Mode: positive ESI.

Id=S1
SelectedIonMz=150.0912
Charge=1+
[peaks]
> 93.873/33
> 94.065/53 = C6H8N+ (loss of C3H4O)
> 99.003/34
> 105.070/32
> 107.073/41
> 122.019/147
> 122.096/999 = C8H12N+ (loss of CO)
> 150.091/777 = C9H12NO+ (precursor)
Call: Composition C9H12NO+; not identified further. Estimated probability 0.99. RT = 2.8 min

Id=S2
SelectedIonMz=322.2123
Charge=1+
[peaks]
> 70.065/13
> 86.060/22
> 98.060/500 = C5H8NO+
> 126.092/16
> 152.107/404 = C9H14NO+
> 237.159/620 = C13H21N2O2+ (loss of C4H7NO)
> 322.212/999 = C17H28N3O3+ (precursor)
Call: Likely formula C17H27N3O3 ([M+H]+, ion C17H28N3O3+). Estimated probability 0.73. RT = 2.5 min

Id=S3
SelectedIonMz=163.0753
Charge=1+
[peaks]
> 55.921/45
> 105.033/999 = C7H5O+ (loss of C3H6O)
> 113.963/131
> 116.966/87
> 121.958/69
> 131.973/59
> 139.982/197
> 140.030/209
> 163.075/290 = C10H11O2+ (precursor)
Call: Composition C10H11O2+; not identified further. Estimated probability 0.94. RT = 4.3 min.
Structure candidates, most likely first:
- 0.04 3-hydroxypropyl benzoate, O=C(OCCCO)c1ccccc1 as [M+H-H2O]+
- 0.04 Benzoylacetone, CC(=O)CC(=O)c1ccccc1 as [M+H]+
- 0.04 Allyl benzoate, C=CCOC(=O)c1ccccc1 as [M+H]+
- 0.88 not listed

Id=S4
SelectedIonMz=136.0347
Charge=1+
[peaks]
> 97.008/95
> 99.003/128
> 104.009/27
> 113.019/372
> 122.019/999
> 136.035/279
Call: No annotation. RT = 0.3 min

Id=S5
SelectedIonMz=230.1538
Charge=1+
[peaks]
> 69.921/71
> 81.070/69 = C6H9+
> 119.085/182 = C9H11+
> 139.180/70
> 185.132/161 = C14H17+ (loss of CH3NO)
> 211.121/63
> 230.155/999 = C15H20NO+ (precursor)
Call: Composition C15H20NO+; not identified further. Estimated probability 0.98. RT = 4.7 min

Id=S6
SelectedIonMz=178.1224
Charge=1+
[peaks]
> 58.066/201 = C3H8N+
> 59.073/24
> 91.054/159 = C7H7+ (loss of C4H9NO)
> 118.086/17
> 119.049/574 = C8H7O+ (loss of C3H9N)
> 178.122/999 = C11H16NO+ (precursor)
Call: Composition C11H16NO+; not identified further. Class: Benzene and substituted derivatives. Estimated probability 1.00. RT = 0.3 min.
Structure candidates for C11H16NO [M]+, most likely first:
- 0.34 (3-formylphenyl)methyl-trimethylazanium, C[N+](C)(C)Cc1cccc(C=O)c1
- 0.27 (2-formylphenyl)methyl-trimethylazanium, C[N+](C)(C)Cc1ccccc1C=O
- 0.16 trimethyl(phenacyl)azanium, C[N+](C)(C)CC(=O)c1ccccc1
- 0.04 (4-formylphenyl)methyl-trimethylazanium, C[N+](C)(C)Cc1ccc(C=O)cc1
- 0.19 not listed

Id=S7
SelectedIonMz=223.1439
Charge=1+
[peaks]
> 69.901/45
> 98.060/311 = C5H8NO+
> 110.096/77 = C7H12N+
> 138.091/999 = C8H12NO+ (loss of C4H7NO)
> 176.980/70
> 199.996/111
Call: Composition C12H19N2O2+; not identified further. Estimated probability 0.99. RT = 2.4 min

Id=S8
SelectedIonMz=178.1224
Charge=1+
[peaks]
> 53.027/42
> 58.066/219 = C3H8N+
> 59.080/43
> 64.961/49
> 91.054/103 = C7H7+ (loss of C4H9NO)
> 105.067/50
> 119.049/580 = C8H7O+ (loss of C3H9N)
> 119.985/47
> 147.956/51
> 178.122/999 = C11H16NO+ (precursor)
Call: Composition C11H16NO+; not identified further. Estimated probability 1.00. RT = 2.1 min.
Structure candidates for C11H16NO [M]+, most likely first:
- 0.34 (3-formylphenyl)methyl-trimethylazanium, C[N+](C)(C)Cc1cccc(C=O)c1
- 0.27 (2-formylphenyl)methyl-trimethylazanium, C[N+](C)(C)Cc1ccccc1C=O
- 0.16 trimethyl(phenacyl)azanium, C[N+](C)(C)CC(=O)c1ccccc1
- 0.04 (4-formylphenyl)methyl-trimethylazanium, C[N+](C)(C)Cc1ccc(C=O)cc1
- 0.19 not listed

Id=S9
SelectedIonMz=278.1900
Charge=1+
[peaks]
> 58.065/72 = C3H8N+ dimethyliminium
> 80.948/93
> 84.081/201 = C5H10N+
> 91.054/579 = C7H7+ benzyl/tropylium
> 104.985/29
> 105.070/521 = C8H9+
> 117.070/408 = C9H9+
> 119.861/28
> 129.069/60 = C10H9+
> 155.085/163 = C12H11+
> 170.888/30
> 178.077/56
> 179.085/84 = C14H11+ (loss of C6H13N)
> 191.086/240 = C15H11+ (loss of C5H13N)
> 193.102/35 = C15H13+ (loss of C5H11N)
> 200.805/27
> 205.101/78 = C16H13+ from *C=C1c2ccccc2CCc2ccccc21
> 218.109/135 = C17H14+•
> 233.111/42
> 233.132/576 = C18H17+ (loss of C2H7N)
> 278.190/999 = C20H24N+ (precursor)
Call: Neutral formula C20H23N ([M+H]+); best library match Amitriptyline, SMILES c12ccccc1CCc1ccccc1C2=CCCN(C)C. Belongs to Benzenoids > Dibenzocycloheptenes. RT = 4.4 min

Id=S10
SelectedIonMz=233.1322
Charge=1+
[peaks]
> 60.006/14
> 91.054/448 = C7H7+
> 105.070/242 = C8H9+
> 117.070/204 = C9H9+
> 129.070/25 = C10H9+
> 155.085/98 = C12H11+ (loss of C6H6)
> 178.078/44
> 191.085/140 = C15H11+ (loss of C3H6)
> 203.085/27 = C16H11+ (loss of C2H6)
> 204.093/51 = C16H12+•
> 205.101/103 = C16H13+ (loss of C2H4)
> 218.109/113 = C17H14+•
> 233.132/999 = C18H17+ (precursor)
Call: Composition C18H17+; not identified further. Estimated probability 1.00. RT = 4.4 min

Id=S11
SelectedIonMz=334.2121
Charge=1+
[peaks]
> 58.984/52
> 86.060/78 = C4H8NO+
> 98.060/159 = C5H8NO+
> 124.075/774 = C7H10NO+
> 164.107/999 = C10H14NO+
> 209.128/155 = C11H17N2O2+
> 249.160/203 = C14H21N2O2+ (loss of C4H7NO)
Call: Likely formula C18H27N3O3 ([M+H]+, ion C18H28N3O3+). Estimated probability 0.92. RT = 2.8 min.
Structure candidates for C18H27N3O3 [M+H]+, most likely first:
- 0.07 O=C1CCCN1C=CCC(CCN1CCCC1=O)N1CCCC1=O (in silico)
- 0.03 O=C1CCCN1C1CC(N2CCCC2=O)CC(N2CCCC2=O)C1 (in silico)
- 0.90 not listed

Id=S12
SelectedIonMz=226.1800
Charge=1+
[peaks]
> 55.055/89 = C4H7+
> 57.070/74 = C4H9+
> 67.054/83 = C5H7+
> 69.070/118 = C5H9+
> 81.070/280 = C6H9+
> 83.085/293 = C6H11+
> 90.977/107
> 93.069/129 = C7H9+
> 95.085/251 = C7H11+
> 97.065/86 = C6H9O+
> 97.101/212 = C7H13+
> 100.076/51 = C5H10NO+
> 107.085/215 = C8H11+
> 109.101/64 = C8H13+
> 110.096/79 = C7H12N+
> 111.080/70 = C7H11O+
> 114.091/68 = C6H12NO+
> 121.101/207 = C9H13+
> 124.112/128 = C8H14N+
> 138.127/69 = C9H16N+ (loss of C4H8O2)
> 163.148/390 = C12H19+ (loss of CH5NO2)
> 173.132/88
> 180.174/877 = C12H22N+ (loss of CH2O2)
> 181.158/136 = C12H21O+ (loss of CH3NO)
> 190.158/66
> 198.185/84
> 208.169/67
> 226.180/999 = C13H24NO2+ (precursor)
Call: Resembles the [M+H-H2O]+ spectrum of FA 13:1;O2 (m/z 227.1642); the precursor differs by +HN -O. That gives C13H24NO2+. Reads as O replaced by NH (such as acid to amide). The formula is firmer than the structure. RT = 4.4 min

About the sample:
Instrument: Q Exactive
This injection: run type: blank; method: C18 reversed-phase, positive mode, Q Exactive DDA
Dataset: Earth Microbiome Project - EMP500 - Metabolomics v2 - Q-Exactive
